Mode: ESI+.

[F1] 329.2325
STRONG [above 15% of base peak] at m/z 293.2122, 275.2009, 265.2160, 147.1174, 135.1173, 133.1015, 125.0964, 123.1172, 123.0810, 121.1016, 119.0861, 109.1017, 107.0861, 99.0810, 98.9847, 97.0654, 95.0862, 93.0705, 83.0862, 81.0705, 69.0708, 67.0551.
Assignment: Composition C18H33O5+; not identified further. RT 15.1 min.
Peaks:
  293.2122: C18H29O3+ loss of 2 H2O
  275.2009: C18H27O2+ loss of 3 H2O
  265.2160: C17H29O2+ loss of CH2O2 + H2O
  147.1174: C11H15+
  135.1173: C10H15+
  133.1015: C10H13+
  125.0964: C8H13O+
  123.1172: C9H15+
  123.0810: C8H11O+
  121.1016: C9H13+
  119.0861: C9H11+
  109.1017: C8H13+
  107.0861: C8H11+
  99.0810: C6H11O+
  97.0654: C6H9O+
  95.0862: C7H11+
  93.0705: C7H9+
  83.0862: C6H11+
  81.0705: C6H9+
  69.0708: C5H9+
  67.0551: C5H7+

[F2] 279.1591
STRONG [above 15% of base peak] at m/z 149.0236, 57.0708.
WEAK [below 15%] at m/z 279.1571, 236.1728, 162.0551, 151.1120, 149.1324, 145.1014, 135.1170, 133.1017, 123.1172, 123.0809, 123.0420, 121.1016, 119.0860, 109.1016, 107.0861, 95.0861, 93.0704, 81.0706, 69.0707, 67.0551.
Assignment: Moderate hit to Dibutyl phthalate, CCCCOC(=O)c1ccccc1C(=O)OCCCC; C16H22O4 as [M+H]+. The formula is firmer than the structure. Compound class: Benzene and substituted derivatives. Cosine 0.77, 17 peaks. RT 15.1 min.
Peaks:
  279.1571: C16H23O4+ (precursor)
  151.1120: C10H15O+
  149.0236: C8H5O3+
  135.1170: C10H15+
  133.1017: C10H13+
  123.1172: C9H15+
  123.0809: C8H11O+
  121.1016: C9H13+
  119.0860: C9H11+
  109.1016: C8H13+
  95.0861: C7H11+
  93.0704: C7H9+
  81.0706: C6H9+
  69.0707: C5H9+
  67.0551: C5H7+

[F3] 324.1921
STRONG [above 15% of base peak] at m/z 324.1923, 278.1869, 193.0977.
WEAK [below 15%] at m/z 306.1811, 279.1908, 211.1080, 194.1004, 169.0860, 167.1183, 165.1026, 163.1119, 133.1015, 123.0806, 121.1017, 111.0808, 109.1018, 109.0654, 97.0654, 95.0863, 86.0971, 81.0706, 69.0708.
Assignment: Ion C16H26N3O4+, likely [M+H]+ of C16H25N3O4; structure open. Class: Carboxylic acids and derivatives. RT 15.1 min.
Peaks:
  324.1923: C16H26N3O4+ (precursor)
  306.1811: C16H24N3O3+ loss of H2O
  278.1869: C15H24N3O2+ loss of CH2O2
  193.0977: C10H13N2O2+
  165.1026: C9H13N2O+

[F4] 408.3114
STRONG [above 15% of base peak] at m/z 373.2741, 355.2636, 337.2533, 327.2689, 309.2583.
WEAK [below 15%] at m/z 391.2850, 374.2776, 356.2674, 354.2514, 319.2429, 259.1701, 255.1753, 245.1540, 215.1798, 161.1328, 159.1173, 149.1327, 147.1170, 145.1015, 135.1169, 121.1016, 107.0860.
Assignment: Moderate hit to 12-Ketolithocholic acid, CC(CCC(=O)O)C1CCC2C3CCC4CC(O)CCC4(C)C3CC(=O)C12C; C24H38O4 as [M+NH4]+. The formula is firmer than the structure. Belongs to Lipids and lipid-like molecules / Steroids and steroid derivatives. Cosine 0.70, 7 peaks. RT 15.1 min.
Peaks:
  391.2850: C24H39O4+ loss of NH3
  373.2741: C24H37O3+ loss of H2O + NH3
  355.2636: C24H35O2+ loss of 2 H2O + NH3
  337.2533: C24H33O+ loss of H9NO3
  309.2583: C23H33+ loss of CH9NO4
  107.0860: C8H11+

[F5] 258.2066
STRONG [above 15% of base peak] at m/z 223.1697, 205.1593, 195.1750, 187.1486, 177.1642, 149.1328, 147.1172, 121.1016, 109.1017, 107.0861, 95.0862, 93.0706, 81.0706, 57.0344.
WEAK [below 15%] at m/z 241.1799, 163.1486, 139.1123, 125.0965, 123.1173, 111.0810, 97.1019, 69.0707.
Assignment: Composition C14H28NO3+; not identified further. RT 15.1 min.
Peaks:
  241.1799: C14H25O3+ loss of NH3
  223.1697: C14H23O2+ loss of H2O + NH3
  205.1593: C14H21O+ loss of 2 H2O + NH3
  195.1750: C13H23O+ loss of CH5NO2
  187.1486: C14H19+ loss of H9NO3
  177.1642: C13H21+ loss of CH7NO3
  163.1486: C12H19+ loss of C2H9NO3
  149.1328: C11H17+
  147.1172: C11H15+
  139.1123: C9H15O+
  125.0965: C8H13O+
  123.1173: C9H15+
  121.1016: C9H13+
  111.0810: C7H11O+
  109.1017: C8H13+
  107.0861: C8H11+
  97.1019: C7H13+
  95.0862: C7H11+
  93.0706: C7H9+
  81.0706: C6H9+
  69.0707: C5H9+
  57.0344: C3H5O+

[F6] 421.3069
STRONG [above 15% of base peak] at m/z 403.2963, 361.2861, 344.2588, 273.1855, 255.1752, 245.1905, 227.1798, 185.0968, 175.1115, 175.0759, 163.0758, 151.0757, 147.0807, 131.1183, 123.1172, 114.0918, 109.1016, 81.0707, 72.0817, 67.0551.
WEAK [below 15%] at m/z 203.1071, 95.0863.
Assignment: Ion C24H41N2O4+, likely [M+H]+ of C24H40N2O4; structure open. RT 15.1 min.
Peaks:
  403.2963: C24H39N2O3+ loss of H2O
  361.2861: C22H37N2O2+ loss of C2H4O2
  344.2588: C22H34NO2+ loss of C2H7NO2
  273.1855: C18H25O2+
  245.1905: C17H25O+
  227.1798: C17H23+
  203.1071: C13H15O2+
  185.0968: C13H13O+
  175.1115: C12H15O+
  175.0759: C11H11O2+
  163.0758: C10H11O2+
  151.0757: C9H11O2+
  147.0807: C10H11O+
  131.1183: C6H15N2O+
  123.1172: C9H15+
  114.0918: C6H12NO+
  109.1016: C8H13+
  95.0863: C7H11+
  81.0707: C6H9+
  72.0817: C4H10N+
  67.0551: C5H7+

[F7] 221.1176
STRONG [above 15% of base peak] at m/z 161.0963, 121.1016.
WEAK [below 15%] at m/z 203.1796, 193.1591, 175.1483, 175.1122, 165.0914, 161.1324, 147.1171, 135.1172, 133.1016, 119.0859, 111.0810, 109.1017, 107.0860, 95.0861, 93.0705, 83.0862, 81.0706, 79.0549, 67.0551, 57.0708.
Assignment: Composition C13H17O3+; not identified further. RT 15.1 min.
Peaks:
  175.1122: C12H15O+ loss of CH2O2
  165.0914: C10H13O2+ loss of C3H4O
  161.0963: C11H13O+ loss of C2H4O2
  147.1171: C11H15+ loss of C2H2O3
  135.1172: C10H15+ loss of C3H2O3
  133.1016: C10H13+ loss of C3H4O3
  121.1016: C9H13+
  119.0859: C9H11+
  111.0810: C7H11O+
  109.1017: C8H13+
  107.0860: C8H11+
  95.0861: C7H11+
  93.0705: C7H9+
  83.0862: C6H11+
  81.0706: C6H9+
  79.0549: C6H7+
  67.0551: C5H7+
  57.0708: C4H9+

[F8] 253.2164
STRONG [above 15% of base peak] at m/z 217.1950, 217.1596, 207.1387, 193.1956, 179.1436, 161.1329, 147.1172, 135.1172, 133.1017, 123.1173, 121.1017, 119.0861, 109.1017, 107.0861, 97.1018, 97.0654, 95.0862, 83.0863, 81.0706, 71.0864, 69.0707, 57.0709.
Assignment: Composition C16H29O2+; not identified further. RT 15.2 min.
Peaks:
  217.1950: C16H25+ loss of 2 H2O
  193.1956: C14H25+ loss of C2H4O2
  179.1436: C12H19O+ loss of C4H10O
  135.1172: C10H15+
  133.1017: C10H13+
  123.1173: C9H15+
  121.1017: C9H13+
  119.0861: C9H11+
  109.1017: C8H13+
  107.0861: C8H11+
  97.1018: C7H13+
  97.0654: C6H9O+
  95.0862: C7H11+
  83.0863: C6H11+
  81.0706: C6H9+
  71.0864: C5H11+
  69.0707: C5H9+
  57.0709: C4H9+

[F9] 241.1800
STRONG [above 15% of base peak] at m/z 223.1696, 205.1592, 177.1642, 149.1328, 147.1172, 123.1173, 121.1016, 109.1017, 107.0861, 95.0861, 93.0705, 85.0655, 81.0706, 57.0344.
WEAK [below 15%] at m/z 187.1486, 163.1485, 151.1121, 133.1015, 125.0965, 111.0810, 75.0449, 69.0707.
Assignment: Ion C14H25O3+, likely [M+H]+ of C14H24O3; structure open. RT 15.2 min.
Peaks:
  223.1696: C14H23O2+ loss of H2O
  205.1592: C14H21O+ loss of 2 H2O
  187.1486: C14H19+ loss of 3 H2O
  177.1642: C13H21+ loss of CH2O2 + H2O
  163.1485: C12H19+ loss of C2H6O3
  151.1121: C10H15O+ loss of C4H10O2
  149.1328: C11H17+ loss of C3H8O3
  147.1172: C11H15+ loss of C3H10O3
  125.0965: C8H13O+
  123.1173: C9H15+
  121.1016: C9H13+
  111.0810: C7H11O+
  109.1017: C8H13+
  107.0861: C8H11+
  95.0861: C7H11+
  93.0705: C7H9+
  85.0655: C5H9O+
  81.0706: C6H9+
  75.0449: C3H7O2+
  69.0707: C5H9+
  57.0344: C3H5O+

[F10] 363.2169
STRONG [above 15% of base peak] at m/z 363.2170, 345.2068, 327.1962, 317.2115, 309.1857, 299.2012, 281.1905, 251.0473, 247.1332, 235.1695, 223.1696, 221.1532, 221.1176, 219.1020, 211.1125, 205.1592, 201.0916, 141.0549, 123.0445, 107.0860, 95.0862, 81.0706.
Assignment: Ion C21H31O5+, likely [M+H]+ of C21H30O5; structure open. Class: Prenol lipids. RT 15.2 min.
Possible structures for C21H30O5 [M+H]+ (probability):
  Tricycloalternarene K, CC(CCCC(C)C1=CCC2(C)OC3=C(CC12)C(=O)CCC3O)C(=O)O 8%
  CC(CCCC(C)C1=CCC2(C)OC3=C(CC12)C(=O)C(O)CC3)C(=O)O 4%
  CC(C=O)=CCCC(C)C1=CCC(C)(O)C1CC1=C(O)CCC(O)C1=O 3%
  other 85%
Peaks:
  363.2170: C21H31O5+ (precursor)
  345.2068: C21H29O4+ loss of H2O
  327.1962: C21H27O3+ loss of 2 H2O
  317.2115: C20H29O3+ loss of CH2O2
  309.1857: C21H25O2+ loss of 3 H2O
  299.2012: C20H27O2+ loss of CH2O2 + H2O
  281.1905: C20H25O+ loss of CH6O4
  247.1332: C15H19O3+
  235.1695: C15H23O2+
  223.1696: C14H23O2+
  221.1176: C13H17O3+
  219.1020: C13H15O3+
  205.1592: C14H21O+
  201.0916: C13H13O2+
  141.0549: C7H9O3+
  123.0445: C7H7O2+
  107.0860: C8H11+
  95.0862: C7H11+
  81.0706: C6H9+

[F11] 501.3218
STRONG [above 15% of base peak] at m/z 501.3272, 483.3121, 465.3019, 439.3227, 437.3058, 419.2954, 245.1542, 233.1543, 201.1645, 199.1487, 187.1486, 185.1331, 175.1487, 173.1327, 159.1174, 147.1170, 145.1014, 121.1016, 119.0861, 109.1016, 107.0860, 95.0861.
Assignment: Composition C30H45O6+; not identified further. Class: Prenol lipids. RT 15.2 min.
Peaks:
  501.3272: C30H45O6+ (precursor)
  483.3121: C30H43O5+ loss of H2O
  465.3019: C30H41O4+ loss of 2 H2O
  439.3227: C29H43O3+ loss of CH2O3
  437.3058: C29H41O3+ loss of CH2O2 + H2O
  419.2954: C29H39O2+ loss of CH6O4
  245.1542: C16H21O2+
  233.1543: C15H21O2+
  201.1645: C15H21+
  199.1487: C15H19+
  187.1486: C14H19+
  185.1331: C14H17+
  175.1487: C13H19+
  173.1327: C13H17+
  159.1174: C12H15+
  147.1170: C11H15+
  145.1014: C11H13+
  121.1016: C9H13+
  119.0861: C9H11+
  109.1016: C8H13+
  107.0860: C8H11+
  95.0861: C7H11+

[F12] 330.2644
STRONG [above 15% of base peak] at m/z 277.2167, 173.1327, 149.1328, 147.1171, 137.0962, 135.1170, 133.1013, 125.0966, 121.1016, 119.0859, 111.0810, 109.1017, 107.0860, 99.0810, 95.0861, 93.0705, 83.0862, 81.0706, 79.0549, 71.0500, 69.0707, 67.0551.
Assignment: Ion C18H36NO4+, likely [M+NH4]+ of C18H32O4; structure open. RT 15.2 min.
Peaks:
  277.2167: C18H29O2+ loss of 2 H2O + NH3
  173.1327: C13H17+
  149.1328: C11H17+
  147.1171: C11H15+
  137.0962: C9H13O+
  135.1170: C10H15+
  133.1013: C10H13+
  125.0966: C8H13O+
  121.1016: C9H13+
  119.0859: C9H11+
  111.0810: C7H11O+
  109.1017: C8H13+
  107.0860: C8H11+
  99.0810: C6H11O+
  95.0861: C7H11+
  93.0705: C7H9+
  83.0862: C6H11+
  81.0706: C6H9+
  79.0549: C6H7+
  71.0500: C4H7O+
  69.0707: C5H9+
  67.0551: C5H7+

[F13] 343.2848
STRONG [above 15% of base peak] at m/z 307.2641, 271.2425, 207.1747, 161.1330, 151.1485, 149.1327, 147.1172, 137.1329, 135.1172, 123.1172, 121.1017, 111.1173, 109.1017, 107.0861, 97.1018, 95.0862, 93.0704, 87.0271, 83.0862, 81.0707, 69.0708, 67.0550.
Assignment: Ion C20H39O4+, likely [M+H]+ of C20H38O4; structure open. RT 15.2 min.
Peaks:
  307.2641: C20H35O2+ loss of 2 H2O
  271.2425: C20H31+ loss of H8O4
  161.1330: C12H17+
  151.1485: C11H19+
  149.1327: C11H17+
  147.1172: C11H15+
  137.1329: C10H17+
  135.1172: C10H15+
  123.1172: C9H15+
  121.1017: C9H13+
  111.1173: C8H15+
  109.1017: C8H13+
  107.0861: C8H11+
  97.1018: C7H13+
  95.0862: C7H11+
  93.0704: C7H9+
  83.0862: C6H11+
  81.0707: C6H9+
  69.0708: C5H9+
  67.0550: C5H7+

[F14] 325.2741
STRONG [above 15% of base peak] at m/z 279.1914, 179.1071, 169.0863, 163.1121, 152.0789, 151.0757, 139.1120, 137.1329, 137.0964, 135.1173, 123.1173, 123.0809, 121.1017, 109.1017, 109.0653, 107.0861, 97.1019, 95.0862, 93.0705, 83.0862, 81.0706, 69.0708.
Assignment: Ion C20H37O3+, likely [M+H]+ of C20H36O3; structure open. RT 15.2 min.
Peaks:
  169.0863: C9H13O3+
  163.1121: C11H15O+
  151.0757: C9H11O2+
  139.1120: C9H15O+
  137.1329: C10H17+
  137.0964: C9H13O+
  135.1173: C10H15+
  123.1173: C9H15+
  123.0809: C8H11O+
  121.1017: C9H13+
  109.1017: C8H13+
  109.0653: C7H9O+
  107.0861: C8H11+
  97.1019: C7H13+
  95.0862: C7H11+
  93.0705: C7H9+
  83.0862: C6H11+
  81.0706: C6H9+
  69.0708: C5H9+

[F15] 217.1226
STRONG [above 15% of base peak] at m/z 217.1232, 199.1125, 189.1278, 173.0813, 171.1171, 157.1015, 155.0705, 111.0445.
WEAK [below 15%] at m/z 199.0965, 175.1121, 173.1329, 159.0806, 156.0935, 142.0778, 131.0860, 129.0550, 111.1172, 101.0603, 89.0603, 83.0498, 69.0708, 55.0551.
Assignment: Composition C14H17O2+; not identified further. RT 15.3 min.
Peaks:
  217.1232: C14H17O2+ (precursor)
  199.1125: C14H15O+ loss of H2O
  189.1278: C13H17O+ loss of CO
  175.1121: C12H15O+ loss of C2H2O
  173.1329: C13H17+ loss of CO2
  171.1171: C13H15+ loss of CH2O2
  157.1015: C12H13+ loss of C2H4O2
  131.0860: C10H11+ loss of C4H6O2
  111.0445: C6H7O2+
  101.0603: C5H9O2+
  83.0498: C5H7O+
  69.0708: C5H9+

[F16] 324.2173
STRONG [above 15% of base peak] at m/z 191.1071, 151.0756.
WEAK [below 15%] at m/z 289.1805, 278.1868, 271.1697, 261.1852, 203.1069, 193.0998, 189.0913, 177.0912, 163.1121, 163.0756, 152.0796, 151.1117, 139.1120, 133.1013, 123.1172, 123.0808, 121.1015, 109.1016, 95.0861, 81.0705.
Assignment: Ion C18H30NO4+, likely [M+NH4]+ of C18H26O4; structure open. RT 15.3 min.
Possible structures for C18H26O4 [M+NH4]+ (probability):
  5'-Carboxy-gamma-chromanol, Cc1c(O)cc2c(c1C)OC(C)(CCCC(C)C(=O)O)CC2 49%
  other 51%
Peaks:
  289.1805: C18H25O3+ loss of H2O + NH3
  271.1697: C18H23O2+ loss of 2 H2O + NH3
  191.1071: C12H15O2+
  163.0756: C10H11O2+
  151.0756: C9H11O2+

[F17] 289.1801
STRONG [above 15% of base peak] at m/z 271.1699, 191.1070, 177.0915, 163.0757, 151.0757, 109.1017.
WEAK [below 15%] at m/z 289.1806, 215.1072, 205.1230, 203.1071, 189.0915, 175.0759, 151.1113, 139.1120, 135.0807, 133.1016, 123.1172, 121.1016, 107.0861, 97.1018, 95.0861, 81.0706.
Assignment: Composition C18H25O3+; not identified further. RT 15.3 min.
Peaks:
  289.1806: C18H25O3+ (precursor)
  271.1699: C18H23O2+ loss of H2O
  215.1072: C14H15O2+ loss of C4H10O
  205.1230: C13H17O2+ loss of C5H8O
  203.1071: C13H15O2+ loss of C5H10O
  191.1070: C12H15O2+ loss of C6H10O
  189.0915: C12H13O2+
  177.0915: C11H13O2+
  175.0759: C11H11O2+
  163.0757: C10H11O2+
  151.0757: C9H11O2+
  139.1120: C9H15O+
  135.0807: C9H11O+
  133.1016: C10H13+
  123.1172: C9H15+
  121.1016: C9H13+
  109.1017: C8H13+
  107.0861: C8H11+
  97.1018: C7H13+
  95.0861: C7H11+
  81.0706: C6H9+

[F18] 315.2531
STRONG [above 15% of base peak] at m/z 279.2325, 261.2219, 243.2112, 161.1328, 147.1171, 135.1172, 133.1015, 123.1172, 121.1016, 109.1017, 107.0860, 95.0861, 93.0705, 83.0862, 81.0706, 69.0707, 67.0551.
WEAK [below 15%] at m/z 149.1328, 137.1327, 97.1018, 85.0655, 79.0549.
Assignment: Ion C18H35O4+, likely [M+H]+ of C18H34O4; structure open. RT 15.3 min.
Possible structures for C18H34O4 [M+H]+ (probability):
  18-hydroxy-(9,10)-epoxy-octadecanoate, O=C(O)CCCCCCCC1OC1CCCCCCCCO 10%
  other 90%
Peaks:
  279.2325: C18H31O2+ loss of 2 H2O
  261.2219: C18H29O+ loss of 3 H2O
  243.2112: C18H27+ loss of H8O4
  161.1328: C12H17+
  149.1328: C11H17+
  147.1171: C11H15+
  137.1327: C10H17+
  135.1172: C10H15+
  133.1015: C10H13+
  123.1172: C9H15+
  121.1016: C9H13+
  109.1017: C8H13+
  107.0860: C8H11+
  97.1018: C7H13+
  95.0861: C7H11+
  93.0705: C7H9+
  85.0655: C5H9O+
  83.0862: C6H11+
  81.0706: C6H9+
  79.0549: C6H7+
  69.0707: C5H9+
  67.0551: C5H7+

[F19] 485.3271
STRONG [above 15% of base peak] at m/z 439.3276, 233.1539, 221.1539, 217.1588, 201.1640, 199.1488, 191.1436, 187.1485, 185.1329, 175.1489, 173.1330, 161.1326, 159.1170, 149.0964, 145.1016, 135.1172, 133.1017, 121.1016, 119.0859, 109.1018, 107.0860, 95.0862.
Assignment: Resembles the [M+H]+ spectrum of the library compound (C=C(C)C1CCC2(C(=O)O)CCC3(C)C(CCC4C5(C)CCC(=O)C(C)(C)C5C(O)CC43C)C12, m/z 471.3469); the precursor differs by +O -H2. Likely C30H44O5, observed as [M+H]+. The scaffold is a hypothesis. RT 15.3 min.
Peaks:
  233.1539: C15H21O2+
  217.1588: C15H21O+
  201.1640: C15H21+
  199.1488: C15H19+
  191.1436: C13H19O+
  187.1485: C14H19+
  185.1329: C14H17+
  175.1489: C13H19+
  173.1330: C13H17+
  161.1326: C12H17+
  159.1170: C12H15+
  149.0964: C10H13O+
  145.1016: C11H13+
  135.1172: C10H15+
  133.1017: C10H13+
  121.1016: C9H13+
  119.0859: C9H11+
  109.1018: C8H13+
  107.0860: C8H11+
  95.0862: C7H11+

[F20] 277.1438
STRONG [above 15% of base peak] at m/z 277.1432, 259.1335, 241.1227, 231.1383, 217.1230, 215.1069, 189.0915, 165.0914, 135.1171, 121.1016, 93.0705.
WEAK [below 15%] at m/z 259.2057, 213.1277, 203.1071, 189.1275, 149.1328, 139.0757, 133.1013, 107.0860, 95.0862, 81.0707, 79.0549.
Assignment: Composition C16H21O4+; not identified further. RT 15.3 min.
Peaks:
  277.1432: C16H21O4+ (precursor)
  259.1335: C16H19O3+ loss of H2O
  241.1227: C16H17O2+ loss of 2 H2O
  231.1383: C15H19O2+ loss of CH2O2
  217.1230: C14H17O2+ loss of C2H4O2
  215.1069: C14H15O2+ loss of C2H6O2
  213.1277: C15H17O+ loss of CH2O2 + H2O
  203.1071: C13H15O2+ loss of C3H6O2
  189.1275: C13H17O+ loss of C3H4O3
  189.0915: C12H13O2+ loss of C4H8O2
  165.0914: C10H13O2+
  149.1328: C11H17+
  139.0757: C8H11O2+
  135.1171: C10H15+
  133.1013: C10H13+
  121.1016: C9H13+
  107.0860: C8H11+
  95.0862: C7H11+
  93.0705: C7H9+
  81.0707: C6H9+
  79.0549: C6H7+

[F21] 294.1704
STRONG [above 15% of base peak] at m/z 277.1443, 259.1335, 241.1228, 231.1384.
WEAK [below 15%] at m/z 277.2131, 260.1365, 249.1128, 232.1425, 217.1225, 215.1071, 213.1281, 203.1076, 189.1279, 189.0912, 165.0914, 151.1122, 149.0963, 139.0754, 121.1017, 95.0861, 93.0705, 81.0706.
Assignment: Ion C16H24NO4+, likely [M+NH4]+ of C16H20O4; structure open. RT 15.3 min.
Possible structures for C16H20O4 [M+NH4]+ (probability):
  CC1=C(C)C(=O)C(CCC2(C)CCC(=O)O2)=C(C)C1=O 26%
  other 74%
Peaks:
  277.1443: C16H21O4+ loss of NH3
  259.1335: C16H19O3+ loss of H2O + NH3
  249.1128: C14H17O4+ loss of C2H7N
  241.1228: C16H17O2+ loss of 2 H2O + NH3
  231.1384: C15H19O2+ loss of CH5NO2
  217.1225: C14H17O2+ loss of C2H7NO2
  215.1071: C14H15O2+ loss of C2H9NO2
  213.1281: C15H17O+ loss of CH7NO3
  203.1076: C13H15O2+ loss of C3H9NO2
  189.0912: C12H13O2+
  165.0914: C10H13O2+
  151.1122: C10H15O+
  139.0754: C8H11O2+
  121.1017: C9H13+
  95.0861: C7H11+
  93.0705: C7H9+
  81.0706: C6H9+

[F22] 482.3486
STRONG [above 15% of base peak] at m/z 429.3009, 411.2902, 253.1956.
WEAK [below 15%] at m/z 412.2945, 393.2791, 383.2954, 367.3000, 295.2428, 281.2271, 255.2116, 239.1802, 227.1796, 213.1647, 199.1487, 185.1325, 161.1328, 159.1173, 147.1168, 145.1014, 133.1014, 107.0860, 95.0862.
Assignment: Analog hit: trihydroxycholestanoic acid | CC(CCCC(C)C1CCC2C3C(O)CC4CC(O)CCC4(C)C3CC(O)C12C)C(=O)O | [M+NH4]+ | delta +13.9793 | +O -H2. Likely C27H44O6, observed as [M+NH4]+. Most simply CH2 oxidized to a carbonyl, position undetermined. The formula is firmer than the structure. RT 15.3 min.
Peaks:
  429.3009: C27H41O4+ loss of 2 H2O + NH3
  411.2902: C27H39O3+ loss of H9NO3
  393.2791: C27H37O2+ loss of H11NO4
  255.2116: C19H27+
  253.1956: C19H25+
  227.1796: C17H23+
  213.1647: C16H21+
  199.1487: C15H19+
  185.1325: C14H17+
  161.1328: C12H17+
  159.1173: C12H15+
  147.1168: C11H15+
  145.1014: C11H13+
  133.1014: C10H13+
  107.0860: C8H11+
  95.0862: C7H11+

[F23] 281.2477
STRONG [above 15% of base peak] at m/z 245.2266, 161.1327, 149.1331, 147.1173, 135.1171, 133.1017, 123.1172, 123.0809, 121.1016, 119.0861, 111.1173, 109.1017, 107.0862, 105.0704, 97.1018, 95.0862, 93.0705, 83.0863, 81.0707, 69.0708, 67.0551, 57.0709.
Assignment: Composition C18H33O2+; not identified further. Class: Fatty Acyls. RT 15.4 min.
Peaks:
  245.2266: C18H29+ loss of 2 H2O
  149.1331: C11H17+
  147.1173: C11H15+
  135.1171: C10H15+
  133.1017: C10H13+
  123.1172: C9H15+
  123.0809: C8H11O+
  121.1016: C9H13+
  119.0861: C9H11+
  111.1173: C8H15+
  109.1017: C8H13+
  107.0862: C8H11+
  105.0704: C8H9+
  97.1018: C7H13+
  95.0862: C7H11+
  93.0705: C7H9+
  83.0863: C6H11+
  81.0707: C6H9+
  69.0708: C5H9+
  67.0551: C5H7+
  57.0709: C4H9+

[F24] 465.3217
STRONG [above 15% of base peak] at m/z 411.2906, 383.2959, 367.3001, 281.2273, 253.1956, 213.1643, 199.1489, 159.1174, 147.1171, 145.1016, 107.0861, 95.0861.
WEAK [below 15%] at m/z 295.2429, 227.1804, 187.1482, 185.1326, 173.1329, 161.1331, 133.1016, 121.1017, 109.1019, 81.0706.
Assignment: Level 3: related to the [M+H-H2O]+ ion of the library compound, CC(CCC(O)CCO)C1CCC2C3C(O)CC4CC(O)CCC4(C)C3CC(O)C12C, with +CO2 (+43.9898 Da). That gives C27H45O6+. Probably a carboxyl group added; the site is not known. The link is tentative. RT 15.4 min.
Peaks:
  411.2906: C27H39O3+ loss of 3 H2O
  367.3001: C26H39O+ loss of CH6O5
  253.1956: C19H25+
  227.1804: C17H23+
  213.1643: C16H21+
  199.1489: C15H19+
  187.1482: C14H19+
  185.1326: C14H17+
  173.1329: C13H17+
  161.1331: C12H17+
  159.1174: C12H15+
  147.1171: C11H15+
  145.1016: C11H13+
  133.1016: C10H13+
  121.1017: C9H13+
  109.1019: C8H13+
  107.0861: C8H11+
  95.0861: C7H11+

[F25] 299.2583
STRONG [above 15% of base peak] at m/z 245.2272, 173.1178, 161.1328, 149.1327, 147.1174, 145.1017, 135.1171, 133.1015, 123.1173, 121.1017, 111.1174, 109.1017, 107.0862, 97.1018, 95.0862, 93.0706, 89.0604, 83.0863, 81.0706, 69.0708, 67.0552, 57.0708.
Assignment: Composition C18H35O3+; not identified further. RT 15.4 min.
Peaks:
  245.2272: C18H29+ loss of 3 H2O
  173.1178: C9H17O3+
  161.1328: C12H17+
  149.1327: C11H17+
  147.1174: C11H15+
  145.1017: C11H13+
  135.1171: C10H15+
  133.1015: C10H13+
  123.1173: C9H15+
  121.1017: C9H13+
  111.1174: C8H15+
  109.1017: C8H13+
  107.0862: C8H11+
  97.1018: C7H13+
  95.0862: C7H11+
  93.0706: C7H9+
  83.0863: C6H11+
  81.0706: C6H9+
  69.0708: C5H9+
  67.0552: C5H7+
  57.0708: C4H9+

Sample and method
Source given for the study: C57BL/6
Acquired on: Q-Exactive
Study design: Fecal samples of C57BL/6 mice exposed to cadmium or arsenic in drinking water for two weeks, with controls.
Method: nanoLC Q-Exactive positive DDA
Study: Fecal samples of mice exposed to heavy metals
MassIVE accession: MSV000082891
